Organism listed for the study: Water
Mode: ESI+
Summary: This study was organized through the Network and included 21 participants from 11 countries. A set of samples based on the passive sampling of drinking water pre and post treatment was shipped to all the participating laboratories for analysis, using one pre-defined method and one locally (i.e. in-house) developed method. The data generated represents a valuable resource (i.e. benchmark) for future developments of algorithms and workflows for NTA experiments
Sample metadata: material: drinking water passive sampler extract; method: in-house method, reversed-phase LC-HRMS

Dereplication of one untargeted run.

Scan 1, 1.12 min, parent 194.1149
58.0659 | 14.1% "C3H8N+"
59.0499 | 6.0% "C3H7O+"
89.0602 | 79.1%
98.0603 | 18.3% "C5H8NO+"
107.9604 | 15.0%
109.9586 | 17.3%
110.0599 | 4.5% "C6H8NO+"
124.0758 | 5.0% "C7H10NO+"
129.0199 | 17.6%
130.0169 | 20.3%
133.0858 | 17.5%
135.0440 | 24.4%
135.1167 | 4.6%
137.1072 | 21.7%
177.1022 | 6.2%
194.1169 | 100.0% "C9H17NNaO2+ (precursor)"
Interpretation: The ion is C9H17NNaO2+. This ion alone may not settle the call. (p = 0.98)

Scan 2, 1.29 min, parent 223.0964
58.0660 | 3.8%
60.0816 | 2.2%
87.0447 | 2.8%
113.9641 | 7.0%
121.0651 | 2.6%
131.9744 | 3.6%
141.9590 | 3.1%
146.9426 | 2.2%
149.0234 | 100.0% "C8H5O3+"
150.0280 | 6.2%
155.9758 | 2.2%
159.9694 | 3.7%
177.0547 | 14.4% "C10H9O3+"
199.9892 | 3.0%
Interpretation: [M+H]+ of C12H14O4: Diethyl phthalate, CCOC(=O)c1ccccc1C(=O)OCC. Class: Benzene and substituted derivatives. (p = 0.91).
Structure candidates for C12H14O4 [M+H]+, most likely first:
  Diethyl phthalate, CCOC(=O)c1ccccc1C(=O)OCC 91%
  none of these 9%

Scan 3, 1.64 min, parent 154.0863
55.0552 | 14.6% "C4H7+"
67.0550 | 46.4% "C5H7+"
72.9379 | 30.8%
81.0704 | 12.9% "C6H9+"
93.0703 | 21.0% "C7H9+"
95.0496 | 25.7% "C6H7O+"
98.0603 | 12.8% "C5H8NO+"
102.0223 | 17.7%
109.0651 | 23.9% "C7H9O+"
109.1016 | 23.7%
110.0604 | 87.6% "C6H8NO+"
111.0808 | 73.2% "C7H11O+"
113.9639 | 60.1%
114.0914 | 20.3%
130.0168 | 33.7%
131.9743 | 37.5%
136.0759 | 19.7% "C8H10NO+"
154.0862 | 100.0% "C8H12NO2+ (precursor)"
Interpretation: The ion is C8H12NO2+. (p = 0.98)

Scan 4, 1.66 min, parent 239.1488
57.0707 | 2.5%
70.0656 | 6.2%
89.0603 | 100.0% "C4H9O2+"
90.0637 | 6.3%
103.0393 | 5.1% "C4H7O3+"
133.0858 | 19.1% "C6H13O3+"
196.1698 | 2.2%
197.1729 | 18.4%
198.1854 | 40.3%
199.1891 | 6.7%
Interpretation: Likely formula C10H22O6 ([M+H]+, ion C10H23O6+). (p = 0.96).
Structure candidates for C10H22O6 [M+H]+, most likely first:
  pentaethylene glycol, OCCOCCOCCOCCOCCO 43%
  none of these 57%

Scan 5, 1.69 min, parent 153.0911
59.0502 | 9.0%
93.0705 | 25.2% "C7H9+"
95.0496 | 24.1% "C6H7O+"
102.0223 | 11.0%
107.0013 | 7.2%
107.0860 | 6.3% "C8H11+"
109.0650 | 7.5% "C7H9O+"
110.0604 | 35.1%
111.0807 | 100.0% "C7H11O+"
112.0841 | 8.4%
120.0326 | 6.2%
129.0204 | 16.9%
130.0166 | 25.7%
135.0132 | 10.9%
135.1170 | 6.2%
136.0756 | 10.7%
148.0271 | 8.8%
153.0908 | 20.3% "C9H13O2+ (precursor)"
Interpretation: The ion is C9H13O2+. May be an in-source fragment. (p = 0.99)

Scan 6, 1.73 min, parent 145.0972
60.0565 | 2.6%
62.9299 | 16.5%
84.9603 | 21.6%
85.0766 | 18.8% "C4H9N2+"
86.0606 | 100.0% "C4H8NO+"
87.0639 | 3.8%
88.0762 | 6.7% "C4H10NO+"
100.0761 | 2.3%
102.9704 | 3.1%
103.0870 | 19.7% "C4H11N2O+"
103.9557 | 3.3%
114.0553 | 2.1%
121.9663 | 93.3%
127.0868 | 2.7%
128.0194 | 2.6%
145.0972 | 2.9% "C6H13N2O2+ (precursor)"
Interpretation: Likely formula C6H12N2O2 ([M+H]+, ion C6H13N2O2+). (p = 0.93).
Structure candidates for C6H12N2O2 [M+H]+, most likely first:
  N,N'-Diacetylethylenediamine, CC(=O)NCCNC(C)=O 13%
  none of these 87%

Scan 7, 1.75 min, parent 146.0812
62.9299 | 8.0%
64.9280 | 4.1%
85.0766 | 14.1%
86.0606 | 100.0% "C4H8NO+"
87.0636 | 5.0%
101.0601 | 5.8% "C5H9O2+"
103.0869 | 12.3%
114.0552 | 12.2% "C5H8NO2+"
121.9663 | 41.2%
123.9644 | 28.8%
Interpretation: Likely formula C6H11NO3 ([M+H]+, ion C6H12NO3+). (p = 0.97)

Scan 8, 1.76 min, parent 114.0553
55.0551 | 8.9% "C4H7+"
58.0297 | 4.0%
58.0660 | 2.4%
69.0343 | 8.0% "C4H5O+"
69.0706 | 12.6%
79.0549 | 6.8%
86.0606 | 100.0% "C4H8NO+"
87.0638 | 3.8%
96.0812 | 5.9%
97.0652 | 2.2%
97.1016 | 3.8%
114.0553 | 6.5% "C5H8NO2+ (precursor)"
Interpretation: The ion is C5H8NO2+. (p = 1.00).
Structure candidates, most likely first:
  Glutarimide, O=C1CCCC(=O)N1 as [M+H]+ 8%
  glutaramic acid, NC(=O)CCCC(=O)O as [M+H-H2O]+ 4%
  5-aminolevulinic acid, NCC(=O)CCC(=O)O as [M+H-H2O]+ 3%
  none of these 85%

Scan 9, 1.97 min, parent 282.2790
55.0551 | 11.6% "C4H7+"
57.0707 | 35.5% "C4H9+"
69.0706 | 51.0% "C5H9+"
71.0862 | 24.5% "C5H11+"
81.0704 | 39.1% "C6H9+"
83.0861 | 55.9% "C6H11+"
86.0605 | 11.8% "C4H8NO+"
89.0601 | 40.8%
95.0860 | 27.5% "C7H11+"
97.1016 | 50.2% "C7H13+"
100.1125 | 100.0% "C6H14N+"
107.0860 | 20.1% "C8H11+"
109.1015 | 10.6% "C8H13+"
111.1174 | 12.3% "C8H15+"
116.1071 | 26.1% "C6H14NO+"
121.1016 | 20.3% "C9H13+"
135.1174 | 18.7% "C10H15+"
282.2789 | 33.3% "C18H36NO+ (precursor)"
Interpretation: The ion is C18H36NO+. (p = 0.94)

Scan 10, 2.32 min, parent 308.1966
98.0603 | 7.2% "C5H8NO+"
138.0913 | 10.6% "C8H12NO+"
223.1439 | 18.8% "C12H19N2O2+"
290.1860 | 100.0% "C16H24N3O2+"
291.1890 | 19.4%
308.1963 | 20.4% "C16H26N3O3+ (precursor)"
Interpretation: The ion is C16H26N3O3+. (p = 0.99)

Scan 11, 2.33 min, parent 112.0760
53.0031 | 2.2%
55.0186 | 4.9% "C3H3O+"
55.0550 | 7.1% "C4H7+"
56.0503 | 22.2% "C3H6N+"
58.0660 | 95.3% "C3H8N+"
67.0550 | 8.1% "C5H7+"
69.0342 | 100.0% "C4H5O+"
69.0706 | 17.7% "C5H9+"
70.0375 | 2.2%
70.0658 | 4.7% "C4H8N+"
71.0498 | 2.0%
83.0609 | 2.6%
84.0813 | 27.4% "C5H10N+"
94.0655 | 2.1%
95.0496 | 2.5%
95.0859 | 7.0%
112.0759 | 78.9% "C6H10NO+ (precursor)"
Interpretation: The ion is C6H10NO+. (p = 0.93)

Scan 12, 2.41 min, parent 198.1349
55.0550 | 9.8% "C4H7+"
69.0705 | 22.0% "C5H9+"
81.0705 | 6.8%
84.0452 | 8.2% "C4H6NO+"
97.0651 | 6.5%
97.1019 | 7.4%
141.0009 | 7.1%
156.0879 | 26.6% "C5H10N5O+"
198.1355 | 100.0% "C8H16N5O+ (precursor)"
Interpretation: Likely formula C8H15N5O ([M+H]+, ion C8H16N5O+). (p = 0.95).
Structure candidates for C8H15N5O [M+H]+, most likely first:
  Atrazine-2-hydroxy, CCNc1nc(O)nc(NC(C)C)n1 11%
  none of these 89%

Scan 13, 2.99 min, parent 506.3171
57.0344 | 2.7%
87.0449 | 7.6% "C4H7O2+"
89.0602 | 100.0% "C4H9O2+"
100.1125 | 4.4%
101.0600 | 12.6% "C5H9O2+"
133.0859 | 90.3% "C6H13O3+"
134.0896 | 4.9%
145.0862 | 9.2% "C7H13O3+"
177.1121 | 6.1% "C8H17O4+"
Interpretation: Likely formula C21H44O12 ([M+NH4]+, ion C21H48NO12+). (p = 0.97).
Structure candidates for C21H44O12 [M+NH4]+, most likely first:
  OCCOCCOCCOCCOCCOCC(O)COCCOCCOCCOCCO (in silico) 6%
  OCCOCCOCCOCCOCCOCCOCC(O)COCCOCCOCCO (in silico) 6%
  none of these 88%

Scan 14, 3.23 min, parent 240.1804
59.0500 | 100.0% "C3H7O+"
89.0602 | 13.9% "C4H9O2+"
103.0757 | 86.7% "C5H11O2+"
104.0792 | 3.4%
133.0860 | 3.2%
147.1015 | 9.2% "C7H15O3+"
198.1855 | 18.7%
199.1890 | 3.4%
Interpretation: The ion is C10H26NO5+. This ion alone may not settle the call. (p = 0.98)

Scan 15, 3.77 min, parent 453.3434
59.0611 | 3.0%
96.0812 | 15.3% "C6H10N+"
100.1125 | 27.7% "C6H14N+"
113.1078 | 5.2% "C6H13N2+"
114.0916 | 32.5% "C6H12NO+"
209.1647 | 40.8% "C12H21N2O+"
210.1482 | 5.1% "C12H20NO2+"
210.1687 | 5.2%
226.1903 | 15.8%
227.1755 | 8.8% "C12H23N2O2+"
228.1588 | 19.0% "C12H22NO3+"
322.2481 | 71.3% "C18H32N3O2+"
323.2518 | 10.3%
339.2753 | 6.0% "C18H35N4O2+"
340.2574 | 11.1%
435.3326 | 100.0% "C24H43N4O3+"
436.3357 | 29.9%
453.3434 | 78.7% "C24H45N4O4+ (precursor)"
Interpretation: The ion is C24H45N4O4+. (p = 0.98)

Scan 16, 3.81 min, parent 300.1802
69.0707 | 12.9% "C5H9+"
81.0704 | 14.0% "C6H9+"
89.0602 | 100.0% "C4H9O2+"
95.0860 | 13.4% "C7H11+"
99.0446 | 36.1% "C5H7O2+"
123.0806 | 40.4% "C8H11O+"
125.0598 | 39.0% "C7H9O2+"
133.0861 | 41.1% "C6H13O3+"
145.1015 | 13.1% "C11H13+"
159.1168 | 23.4% "C12H15+"
161.0962 | 13.1% "C11H13O+"
187.1120 | 36.2% "C13H15O+"
189.0911 | 30.1% "C12H13O2+"
201.1273 | 28.2% "C14H17O+"
205.1228 | 37.8% "C13H17O2+"
229.1221 | 43.4% "C15H17O2+"
247.1327 | 50.3% "C15H19O3+"
265.1071 | 12.2%
Interpretation: Likely formula C15H22O5 ([M+NH4]+, ion C15H26NO5+). (p = 0.98)

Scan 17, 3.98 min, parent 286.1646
69.0707 | 21.3% "C5H9+"
99.0444 | 82.8% "C5H7O2+"
100.1127 | 24.5%
135.0804 | 38.2% "C9H11O+"
143.1181 | 40.5%
153.0909 | 85.3% "C9H13O2+"
165.0910 | 19.3% "C10H13O2+"
173.0962 | 17.5% "C12H13O+"
187.1111 | 36.1% "C13H15O+"
191.1069 | 20.0% "C12H15O2+"
205.1219 | 69.3% "C13H17O2+"
215.1066 | 50.7% "C14H15O2+"
223.1335 | 19.6% "C13H19O3+"
233.1174 | 100.0% "C14H17O3+"
234.1207 | 21.6%
251.1273 | 98.0% "C14H19O4+"
252.1315 | 9.0%
269.1379 | 10.3% "C14H21O5+"
Interpretation: The ion is C14H24NO5+. (p = 1.00)

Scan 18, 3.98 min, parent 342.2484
57.0345 | 94.4% "C3H5O+"
59.0501 | 100.0% "C3H7O+"
59.0614 | 38.1%
73.0291 | 42.3% "C3H5O2+"
75.0448 | 67.9% "C3H7O2+"
81.0707 | 10.1% "C6H9+"
97.0654 | 22.5% "C6H9O+"
99.0810 | 24.4% "C6H11O+"
100.1124 | 59.6%
113.0601 | 21.5% "C6H9O2+"
115.0756 | 68.3% "C6H11O2+"
133.0859 | 45.7% "C6H13O3+"
173.1175 | 17.1% "C9H17O3+"
219.1022 | 11.8%
221.1172 | 29.9%
285.1473 | 31.5%
307.1553 | 11.3%
325.1786 | 23.1%
Interpretation: The ion is C15H36NO7+. (p = 0.98)

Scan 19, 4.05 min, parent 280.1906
57.0708 | 12.1% "C4H9+"
58.0660 | 57.4% "C3H8N+"
81.0704 | 2.8%
86.0970 | 3.4%
95.0860 | 2.3%
110.0967 | 9.5% "C7H12N+"
135.0441 | 36.9% "C8H7O2+"
149.0233 | 100.0% "C8H5O3+"
150.0268 | 11.6%
201.1275 | 9.4% "C14H17O+"
234.9612 | 3.4%
262.1800 | 34.0% "C16H24NO2+"
263.1841 | 7.5%
280.1904 | 14.4% "C16H26NO3+ (precursor)"
Interpretation: The ion is C16H26NO3+. (p = 1.00).
Structure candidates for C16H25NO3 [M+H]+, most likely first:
  Tramadol N-Oxide, COc1cccc(C2(O)CCCCC2C[N+](C)(C)[O-])c1 16%
  none of these 84%

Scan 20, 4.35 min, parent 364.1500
69.0342 | 3.8%
95.0132 | 10.6% "C5H3O2+"
100.1124 | 4.6% "C6H14N+"
152.0707 | 10.5% "C8H10NO2+"
165.0908 | 2.7%
180.0654 | 100.0% "C9H10NO3+"
181.0689 | 9.1%
279.0970 | 5.5% "C13H15N2O5+"
Interpretation: Best formula C17H21N3O6 as [M+H]+; not identified further.

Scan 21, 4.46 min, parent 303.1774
69.0708 | 8.7% "C5H9+"
99.0445 | 6.1% "C5H7O2+"
111.1171 | 18.7%
113.0601 | 14.6% "C6H9O2+"
151.0757 | 6.5%
165.0884 | 100.0% "C6H9N6+"
166.0912 | 5.5%
195.0989 | 47.3%
205.1334 | 6.4%
267.1224 | 2.4%
Interpretation: The ion is C11H23N6O4+. (p = 0.90)

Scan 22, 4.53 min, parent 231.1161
53.0394 | 5.2% "C4H5+"
57.0707 | 14.2% "C4H9+"
72.0813 | 10.1% "C4H10N+"
86.0606 | 37.8% "C4H8NO+"
95.0496 | 24.2% "C6H7O+"
97.0287 | 26.0% "C5H5O2+"
99.0921 | 30.5% "C5H11N2+"
119.0862 | 4.9% "C9H11+"
133.0052 | 13.2%
141.0003 | 86.0%
145.0527 | 43.7%
147.0497 | 8.4%
158.0273 | 100.0% "C6H8NO2S+"
177.1021 | 6.0% "C10H13N2O+"
214.0895 | 22.2% "C10H16NO2S+"
Interpretation: Likely formula C10H15NO2S ([M+NH4]+, ion C10H19N2O2S+). (p = 0.94)

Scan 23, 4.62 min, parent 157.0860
53.0395 | 13.7% "C4H5+"
55.0551 | 8.8% "C4H7+"
58.0661 | 25.6%
69.0707 | 9.3% "C5H9+"
72.0814 | 7.2%
74.0972 | 8.0%
83.0861 | 7.2% "C6H11+"
95.0496 | 41.3% "C6H7O+"
95.0860 | 16.2% "C7H11+"
97.0653 | 100.0% "C6H9O+"
100.1127 | 9.1%
105.0452 | 13.7%
125.0026 | 17.5%
126.1277 | 22.8%
139.0753 | 40.7% "C8H11O2+"
140.1433 | 15.4%
141.0005 | 28.4%
141.1509 | 7.5%
Interpretation: Likely formula C8H12O3 ([M+H]+, ion C8H13O3+). (p = 0.94).
Structure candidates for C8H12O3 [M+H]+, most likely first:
  6-(2-oxopropyl)oxan-2-one, CC(=O)CC1CCCC(=O)O1 10%
  none of these 90%

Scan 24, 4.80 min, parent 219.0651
71.0496 | 2.0%
81.0703 | 5.0%
119.0855 | 1.6%
145.1015 | 1.6%
159.0809 | 1.5%
159.1160 | 2.3%
161.1327 | 2.2%
173.0597 | 17.3% "C11H9O2+"
174.0625 | 2.3%
174.0840 | 1.5%
177.0904 | 2.1%
201.0544 | 70.3% "C12H9O3+"
202.0582 | 8.3%
219.0650 | 100.0% "C12H11O4+ (precursor)"
Interpretation: Likely formula C12H10O4 ([M+H]+, ion C12H11O4+). (p = 0.98).
Structure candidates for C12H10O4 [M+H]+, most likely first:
  Piperic Acid, O=C(O)C=CC=Cc1ccc2c(c1)OCO2 6%
  Ribisin F, O=C1CC(O)C(O)c2oc3ccccc3c21 5%
  CC(=O)c1c(O)ccc2c(C)cc(=O)oc12 4%
  none of these 85%

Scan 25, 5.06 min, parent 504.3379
59.0611 | 3.0%
73.0290 | 8.0% "C3H5O2+"
81.0706 | 13.9% "C6H9+"
83.0861 | 2.1%
87.0446 | 16.0% "C4H7O2+"
89.0602 | 100.0% "C4H9O2+"
99.0808 | 31.1% "C6H11O+"
100.1124 | 10.7%
107.0705 | 3.6%
133.0858 | 76.0% "C6H13O3+"
143.1066 | 19.3% "C8H15O2+"
151.0966 | 2.3%
177.1122 | 11.8% "C8H17O4+"
179.1184 | 2.3%
187.1327 | 2.2%
195.1228 | 2.1%
231.1498 | 2.0%
Interpretation: Likely formula C22H46O11 ([M+NH4]+, ion C22H50NO11+). (p = 0.97)

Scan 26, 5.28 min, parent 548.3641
73.0290 | 2.7%
81.0705 | 7.0% "C6H9+"
86.0605 | 2.1%
87.0445 | 12.6% "C4H7O2+"
89.0602 | 100.0% "C4H9O2+"
99.0809 | 26.5% "C6H11O+"
100.1125 | 6.2%
107.0706 | 5.2% "C4H11O3+"
133.0860 | 60.7% "C6H13O3+"
143.1067 | 8.7% "C8H15O2+"
151.0970 | 2.0%
177.1120 | 8.5% "C8H17O4+"
187.1331 | 2.2%
Interpretation: Likely formula C24H50O12 ([M+NH4]+, ion C24H54NO12+). Class: Organooxygen compounds. (p = 0.93).
Structure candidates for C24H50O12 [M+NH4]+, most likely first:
  CCC(COCCOCCOCCO)(COCCOCCOCCO)COCCOCCOCCO 11%
  CCC(O)COCCOCCOCCOCCOCCOCCOCCOCCOCCOCCO 5%
  OCCOCCOCCOCCOCCOCCCCC(O)COCCOCCOCCOCCO (in silico) 4%
  OCCOCCOCCOCCOCCOCCCCOCCOCCOCCOCCOCCO (in silico) 3%
  none of these 77%

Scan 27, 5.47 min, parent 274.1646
81.0707 | 9.2% "C6H9+"
90.9773 | 5.5%
95.0860 | 4.3% "C7H11+"
99.0807 | 4.3% "C6H11O+"
109.0655 | 8.1% "C7H9O+"
123.0806 | 6.6% "C8H11O+"
127.0755 | 4.2% "C7H11O2+"
133.1015 | 4.6% "C10H13+"
151.1121 | 6.6% "C10H15O+"
179.1066 | 5.0% "C11H15O2+"
193.1218 | 6.9% "C12H17O2+"
197.1175 | 25.0% "C11H17O3+"
203.1062 | 7.8% "C13H15O2+"
215.0699 | 4.4%
221.1167 | 8.6% "C13H17O3+"
239.1274 | 39.4% "C13H19O4+"
257.1385 | 100.0% "C13H21O5+"
258.1414 | 16.4%
Interpretation: The ion is C13H24NO5+. (p = 1.00)

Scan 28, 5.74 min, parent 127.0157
55.0551 | 19.1%
58.0660 | 33.0%
83.0861 | 12.5%
84.9603 | 17.0%
86.0969 | 8.4%
98.0968 | 4.9%
98.9846 | 100.0% "H4O4P+"
110.0967 | 17.1%
Interpretation: The ion is C2H8O4P+. May be an in-source fragment. (p = 0.97)

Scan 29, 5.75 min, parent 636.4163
81.0706 | 5.4% "C6H9+"
87.0447 | 12.4% "C4H7O2+"
89.0602 | 100.0% "C4H9O2+"
90.0635 | 3.1%
99.0809 | 19.8% "C6H11O+"
107.0706 | 2.7%
131.0701 | 3.8%
133.0860 | 53.8% "C6H13O3+"
143.1067 | 4.1% "C8H15O2+"
177.1120 | 8.3% "C8H17O4+"
Interpretation: Likely formula C28H58O14 ([M+NH4]+, ion C28H62NO14+). (p = 0.97)
